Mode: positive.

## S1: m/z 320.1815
major [over 50%]:
116.0705 [C5H10NO2+], 161.0919 [C6H13N2O3+], 143.0815 [C6H11N2O2+], 189.0870 [C7H13N2O4+]
moderate [10 to 50%]:
86.0965 [C5H12N+], 98.0600 [C5H8NO+], 132.1017 [C6H14NO2+], 74.0602 [C3H8NO+], 60.0447 [C2H6NO+], 302.1704 [C13H24N3O5+ loss of H2O], 233.1500 [C10H21N2O4+ loss of C3H5NO2]
minor [up to 10%]:
243.1330 [C11H19N2O4+ loss of C2H7NO2], 197.1276 [C10H17N2O2+], 171.0759 [C7H11N2O3+], 162.0943, 215.1394, 70.0659, 317.0709, 117.0742, 110.0712, 208.8673, 266.1968, 109.0282, 126.0409, 58.0655
Interpretation: Ion C13H26N3O6+, likely [M+H]+ of C13H25N3O6; structure open. Class: Carboxylic acids and derivatives. Eluted at 0.7 min.
Structure candidates for C13H25N3O6 [M+H]+, most likely first: Ser-Thr-Ile, CCC(C)C(NC(=O)C(NC(=O)C(N)CO)C(C)O)C(=O)O: 11%; Ser-Thr-Leu, CC(C)CC(NC(=O)C(NC(=O)C(N)CO)C(C)O)C(=O)O: 10%; other: 79%

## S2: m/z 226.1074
major [over 50%]:
226.1074 [C11H16NO4+ precursor]
moderate [10 to 50%]:
126.0549 [C6H8NO2+], 101.0597 [C5H9O2+], 55.0547 [C4H7+]
minor [up to 10%]:
83.0492 [C5H7O+], 157.0609, 86.0965 [C5H12N+], 208.0962 [C11H14NO3+ loss of H2O], 90.9765, 82.0652 [C5H8N+], 203.9382, 184.1524, 52.0150
Interpretation: Best ion formula, uncertain: C11H16NO4+. Eluted at 0.7 min.
Structure candidates for C11H15NO4 [M+H]+, most likely first: 5-(3-hydroxy-2-methyl-4-oxo-1-pyridinyl)pentanoic acid, Cc1c(O)c(=O)ccn1CCCCC(=O)O: 35%; other: 65%

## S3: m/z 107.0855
major [over 50%]:
79.0543 [C6H7+ loss of C2H4], 91.0542 [C7H7+ loss of CH4], 107.0854 [C8H11+ precursor]
moderate [10 to 50%]:
97.0075, 105.0699
minor [up to 10%]:
71.9295, 89.9398, 80.0578, 72.9374, 65.0390 [C5H5+ loss of C3H6], 67.0545 [C5H7+ loss of C3H4], 88.9524, 92.0573, 78.9972, 88.9321, 53.0391
Interpretation: Ion formula C8H11+; adduct and structure open. Eluted at 0.8 min.
Structure candidates for C8H12O [M+H-H2O]+, most likely first: 2,5-dimethylcyclohexa-2,4-dien-1-ol, CC1=CC=C(C)C(O)C1: 7%; 1,5-dimethylcyclohexa-2,4-dien-1-ol, CC1=CC=CC(C)(O)C1: 6%; 1,4-dimethylcyclohexa-2,4-dien-1-ol, CC1=CCC(C)(O)C=C1: 5%; other: 82%

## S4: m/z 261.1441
major [over 50%]:
86.0965 [C5H12N+]
moderate [10 to 50%]:
132.1017 [C6H14NO2+], 84.0444 [C4H6NO+]
minor [up to 10%]:
130.0499 [C5H8NO3+], 197.1295, 198.1123 [C10H16NO3+ loss of CH5NO2], 106.0065, 103.9519, 108.0595, 51.9767, 76.0279, 99.9444
Interpretation: [M+H]+ of gamma-Glutamylleucine (C11H20N2O5); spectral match. CC(C)CC(N=C(O)CCC(N)C(=O)O)C(=O)O No standard was run, so an isomer is possible. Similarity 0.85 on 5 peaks. Eluted at 0.8 min.

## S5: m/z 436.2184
major [over 50%]:
120.0806 [C8H10N+], 147.0764 [C5H11N2O3+]
moderate [10 to 50%]:
294.1455 [C14H20N3O4+], 130.0502 [C5H8NO3+]
minor [up to 10%]:
143.0822 [C6H11N2O2+], 329.7613, 293.8128, 256.8410, 60.9053
Interpretation: Ion C20H30N5O6+, likely [M+H]+ of C20H29N5O6; structure open. Class: Polypeptides. Eluted at 0.8 min.
Structure candidates for C20H29N5O6 [M+H]+, most likely first: CC(N)C(=O)NC(C)C(=O)NC(Cc1ccccc1)C(=O)NC(CCC(N)=O)C(=O)O (in silico): 14%; other: 86%

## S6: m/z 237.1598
major [over 50%]:
237.1595 [C13H21N2O2+ precursor]
moderate [10 to 50%]:
120.0808 [C8H10N+], 166.0863 [C9H12NO2+ loss of C4H9N], 137.1072 [C8H13N2+]
minor [up to 10%]:
54.9667
Interpretation: Ion formula C13H21N2O2+; adduct and structure open. Eluted at 0.9 min.

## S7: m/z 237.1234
major [over 50%]:
166.0862 [C9H12NO2+ loss of C3H5NO], 120.0807 [C8H10N+]
moderate [10 to 50%]:
137.1071 [C8H13N2+], 190.1224, 81.0468
minor [up to 10%]:
69.9076, 109.0056, 69.0021
Interpretation: Ion C12H17N2O3+, likely [M+H]+ of C12H16N2O3; structure open. Eluted at 0.9 min.

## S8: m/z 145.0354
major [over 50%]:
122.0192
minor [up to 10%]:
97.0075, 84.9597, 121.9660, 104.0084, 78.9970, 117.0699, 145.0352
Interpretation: Unknown. Eluted at 1.3 min.

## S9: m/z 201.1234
major [over 50%]:
173.1283 [C8H17N2O2+ loss of CO], 72.0810 [C4H10N+], 101.0709 [C4H9N2O+], 74.0602 [C3H8NO+]
moderate [10 to 50%]:
128.1069 [C7H14NO+ loss of C2H3NO2], 129.1019 [C6H13N2O+ loss of C3H4O2], 86.0965 [C5H12N+]
minor [up to 10%]:
56.0499 [C3H6N+], 58.0656 [C3H8N+], 110.0960 [C7H12N+ loss of C2H5NO3], 84.0444 [C4H6NO+], 174.1318, 112.0754 [C6H10NO+ loss of C3H7NO2], 55.0547 [C4H7+], 155.1182, 112.1119, 138.0911, 73.0398, 156.1024, 60.0448, 96.0811, 95.0856, 201.1219 [C9H17N2O3+ precursor], 93.0698
Interpretation: Ion formula C9H17N2O3+; adduct and structure open. Class: Carboxylic acids and derivatives. Eluted at 2.1 min.

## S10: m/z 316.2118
major [over 50%]:
102.0913 [C5H12NO+]
moderate [10 to 50%]:
316.2121 [C16H30NO5+ precursor], 123.1170 [C9H15+]
minor [up to 10%]:
86.0965 [C5H12N+], 84.0810 [C5H10N+], 62.0607 [C2H8NO+], 122.1634, 52.0269, 70.9912
Interpretation: Ion C16H30NO5+, likely [M+H]+ of C16H29NO5; structure open. Class: Fatty Acyls. Eluted at 2.1 min.
Structure candidates for C16H29NO5 [M+H]+, most likely first: COC(=O)CCC(=O)OCCN1C(C)(C)CC(O)CC1(C)C: 10%; CC1(C)CC(OC(=O)CCCC(=O)O)CC(C)(C)N1CCO (in silico): 4%; COC(=O)CCC(=O)OC1CC(C)(C)N(CCO)C(C)(C)C1 (in silico): 4%; other: 82%

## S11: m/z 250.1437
major [over 50%]:
204.1385 [C13H18NO+ loss of CH2O2]
moderate [10 to 50%]:
119.0727 [C8H9N+•], 120.0809 [C8H10N+], 250.1439 [C14H20NO3+ precursor]
minor [up to 10%]:
70.0653 [C4H8N+], 186.1269 [C13H16N+ loss of CH2O2 + H2O], 232.9287, 84.9595, 131.1571
Interpretation: Ion formula C14H20NO3+; adduct and structure open. Class: Carboxylic acids and derivatives. Eluted at 2.1 min.

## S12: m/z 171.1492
major [over 50%]:
72.0810 [C4H10N+ loss of C5H9NO], 148.9769, 89.0710 [C3H9N2O+ loss of C6H10], 171.1490 [C9H19N2O+ precursor], 72.0446 [C3H6NO+ loss of C6H13N], 86.0965 [C5H12N+ loss of C4H7NO]
moderate [10 to 50%]:
130.9664, 143.1176 [C7H15N2O+ loss of C2H4], 125.9609, 107.9504
minor [up to 10%]:
89.9398, 97.0079, 83.0855 [C6H11+ loss of C3H8N2O], 148.0190, 132.1412, 100.0041, 92.0499 [C6H6N+ loss of C3H13NO], 106.9765, 55.0548 [C4H7+], 81.9793, 84.9595, 165.1868, 81.9411
Interpretation: Ion C9H19N2O+, likely [M+H]+ of C9H18N2O; structure open. Eluted at 2.2 min.
Structure candidates for C9H18N2O [M+H]+, most likely first: 3-Cyclohexyl-1,1-dimethylurea, CN(C)C(=O)NC1CCCCC1: 11%; other: 89%

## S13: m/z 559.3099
major [over 50%]:
72.0810 [C4H10N+], 86.0966 [C5H12N+]
moderate [10 to 50%]:
286.1388 [C12H20N3O5+], 143.1171 [C7H15N2O+], 171.1130 [C8H15N2O2+], 357.1786 [C17H27NO7+•], 258.1104, 187.0723, 157.1340 [C8H17N2O+], 371.1934 [C16H27N4O6+]
minor [up to 10%]:
203.1398 [C9H19N2O3+], 300.1555 [C13H22N3O5+], 84.0816 [C5H10N+], 394.3342, 140.1441 [C9H18N+], 281.2688 [C16H33N4+], 345.1331, 70.0657
Interpretation: Ion C24H43N6O9+, likely [M+H]+ of C24H42N6O9; structure open. Eluted at 2.2 min.

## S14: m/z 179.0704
major [over 50%]:
179.0704 [C10H11O3+ precursor]
moderate [10 to 50%]:
123.0440 [C7H7O2+ loss of C3H4O], 161.0597 [C10H9O2+ loss of H2O]
minor [up to 10%]:
151.0752 [C9H11O2+ loss of CO], 137.0598 [C8H9O2+ loss of C2H2O], 119.0493 [C8H7O+ loss of C2H4O2], 133.0644 [C9H9O+ loss of CH2O2], 91.0540 [C7H7+ loss of C3H4O3], 124.0475, 58.0654, 115.0537, 56.9448
Interpretation: Ion C10H11O3+, likely [M+H]+ of C10H10O3; structure open. Eluted at 2.2 min.
Structure candidates for C10H10O3 [M+H]+, most likely first: 5,6-dihydroxy-2-methyl-2,3-dihydroinden-1-one, CC1Cc2cc(O)c(O)cc2C1=O: 18%; 3-(3,4-dihydroxyphenyl)-2-methylprop-2-enal, CC(C=O)=Cc1ccc(O)c(O)c1: 4%; 6,7-dihydroxy-3,4-dihydro-2H-naphthalen-1-one, O=C1CCCc2cc(O)c(O)cc21: 3%; other: 75%

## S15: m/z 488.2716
major [over 50%]:
72.0810 [C4H10N+]
moderate [10 to 50%]:
286.1395 [C12H20N3O5+], 187.0712 [C7H11N2O4+], 159.0765 [C6H11N2O3+], 143.1179 [C7H15N2O+], 171.1129 [C8H15N2O2+], 132.1019 [C6H14NO2+], 86.0965 [C5H12N+], 357.1773 [C15H25N4O6+]
minor [up to 10%]:
203.1390 [C9H19N2O3+], 258.1078 [C10H16N3O5+], 141.0658 [C6H9N2O2+], 329.1831, 318.1662 [C13H24N3O6+], 55.0547, 287.1424, 300.1552, 197.1289, 169.1339, 157.1338, 254.1503, 172.1166, 230.1134, 73.0845, 286.1711, 129.1021, 70.0654, 214.1552
Interpretation: Ion C21H38N5O8+, likely [M+H]+ of C21H37N5O8; structure open. Eluted at 2.3 min.
Structure candidates for C21H37N5O8 [M+H]+, most likely first: CC(C)CC(NC(=O)C(C)NC(=O)C(CC(=O)O)NC(=O)C(C)NC(=O)C(N)C(C)C)C(=O)O (in silico): 10%; other: 90%

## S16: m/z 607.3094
major [over 50%]:
70.0654 [C4H8N+], 120.0807 [C8H10N+], 318.1656 [C13H24N3O6+]
moderate [10 to 50%]:
199.1077 [C9H15N2O3+], 171.1128 [C8H15N2O2+], 282.1462, 221.1132 [C8H17N2O5+]
minor [up to 10%]:
185.0923 [C8H13N2O3+], 203.1026 [C8H15N2O4+], 300.1555 [C13H22N3O5+], 231.0968 [C9H15N2O5+], 115.0867, 465.2322, 217.1344, 181.0967, 143.0820, 121.0843, 245.1276, 319.1673, 439.4191, 279.1352, 386.4429, 74.0605, 134.0422, 101.0712, 219.0060
Interpretation: Ion C28H43N6O9+, likely [M+H]+ of C28H42N6O9; structure open. Eluted at 2.5 min.
Structure candidates for C28H42N6O9 [M+H]+, most likely first: CC(N)C(=O)NC(C)C(=O)NC(Cc1ccccc1)C(=O)N1CCCC1C(=O)NC(C(=O)NC(C(=O)O)C(C)O)C(C)O (in silico): 18%; other: 82%

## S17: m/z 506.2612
major [over 50%]:
217.1181 [C9H17N2O4+], 70.0654 [C4H8N+], 120.0809 [C8H10N+]
minor [up to 10%]:
86.0964 [C5H12N+], 364.1886, 160.1879, 270.8289, 222.0246, 74.9972
Interpretation: Ion C24H36N5O7+, likely [M+H]+ of C24H35N5O7; structure open. Eluted at 2.5 min.
Structure candidates for C24H35N5O7 [M+H]+, most likely first: CC(N)C(=O)NC(C)C(=O)NC(Cc1ccccc1)C(=O)N1CCCC1C(=O)NC(C(=O)O)C(C)O (in silico): 17%; other: 83%

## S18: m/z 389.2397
major [over 50%]:
86.0965 [C5H12N+], 173.1286 [C8H17N2O2+]
moderate [10 to 50%]:
189.1231 [C8H17N2O3+], 201.1231 [C9H17N2O3+], 129.1023 [C6H13N2O+]
minor [up to 10%]:
84.0810 [C5H10N+], 87.0552 [C3H7N2O+], 70.0653 [C4H8N+], 224.0545, 174.1315, 225.9085, 82.8757, 60.0450, 170.0937, 84.0702
Interpretation: Ion C17H33N4O6+, likely [M+H]+ of C17H32N4O6; structure open. Class: Polypeptides. Eluted at 2.6 min.
Structure candidates for C17H32N4O6 [M+H]+, most likely first: CC(C)CC(NC(=O)C(N)CO)C(=O)NC(CC(C)C)C(=O)NCC(=O)O (in silico): 12%; CCC(C)C(NC(=O)C(N)CO)C(=O)NC(CC(C)C)C(=O)NCC(=O)O (in silico): 3%; other: 85%

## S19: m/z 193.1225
major [over 50%]:
133.1011 [C10H13+ loss of C2H4O2]
moderate [10 to 50%]:
135.0440 [C8H7O2+ loss of C4H10], 193.1222 [C12H17O2+ precursor], 175.1121 [C12H15O+ loss of H2O], 147.1167 [C11H15+ loss of CH2O2], 105.0699 [C8H9+ loss of C4H8O2]
minor [up to 10%]:
58.0656, 151.1113, 91.0541, 134.1045, 117.0697, 133.0646, 97.0647, 135.0804, 75.0880, 136.0762, 101.0368
Interpretation: Ion formula C12H17O2+; adduct and structure open. Eluted at 2.6 min.
Structure candidates for C12H16O2 [M+H]+, most likely first: CC(=O)OC1CC2CC1C1CC=CC21: 22%; C=C(C)C1C=CC2(C)OC(=O)CC2C1: 6%; other: 72%

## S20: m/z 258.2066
major [over 50%]:
258.2062 [C14H28NO3+ precursor], 240.1957 [C14H26NO2+ loss of H2O]
moderate [10 to 50%]:
222.1853 [C14H24NO+ loss of 2 H2O]
minor [up to 10%]:
241.1993, 70.0653 [C4H8N+], 95.0855 [C7H11+], 81.0700 [C6H9+], 223.1897, 58.0655, 67.0547
Interpretation: Ion C14H28NO3+, likely [M+H]+ of C14H27NO3; structure open. Eluted at 2.6 min.
Structure candidates for C14H27NO3 [M+H]+, most likely first: CC1NC(CCCCCCCC(=O)O)CCC1O: 21%; other: 79%

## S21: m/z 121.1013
major [over 50%]:
121.1012 [C9H13+ precursor], 93.0699 [C7H9+ loss of C2H4], 79.0544 [C6H7+ loss of C3H6]
moderate [10 to 50%]:
67.0546 [C5H7+ loss of C4H6], 97.0076
minor [up to 10%]:
91.0543 [C7H7+ loss of C2H6], 105.0697 [C8H9+ loss of CH4], 55.0548 [C4H7+ loss of C5H6], 94.0734, 80.0577, 103.0545, 116.9660, 84.9597, 53.0391, 95.0490, 99.0034, 78.9972, 119.0854
Interpretation: Ion formula C9H13+; adduct and structure open. Eluted at 2.7 min.

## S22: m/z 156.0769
major [over 50%]:
156.0768 [C6H10N3O2+ precursor]
moderate [10 to 50%]:
113.0709 [C5H9N2O+ loss of HNCO], 96.0444 [C5H6NO+ loss of CH4N2O], 113.9637
minor [up to 10%]:
72.9374, 139.0502 [C6H7N2O2+ loss of NH3], 70.0654 [C4H8N+ loss of C2H2N2O2], 131.9741, 90.9478, 61.0402, 115.9642, 114.9660, 114.0745, 110.0713, 73.9379, 86.0966, 97.0284
Interpretation: Ion C6H10N3O2+, likely [M+H]+ of C6H9N3O2; structure open. Eluted at 2.7 min.
Structure candidates for C6H9N3O2 [M+H]+, most likely first: 6-amino-5-ethyl-1H-pyrimidine-2,4-dione, CCc1c(N)[nH]c(=O)[nH]c1=O: 30%; other: 70%

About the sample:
Source: Rattus
Acquired on: Q Exactive
Preparation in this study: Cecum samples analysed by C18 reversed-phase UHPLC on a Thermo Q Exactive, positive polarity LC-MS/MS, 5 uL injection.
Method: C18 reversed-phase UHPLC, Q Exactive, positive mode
Material: cecum
Title: SEED - Rat Cecum
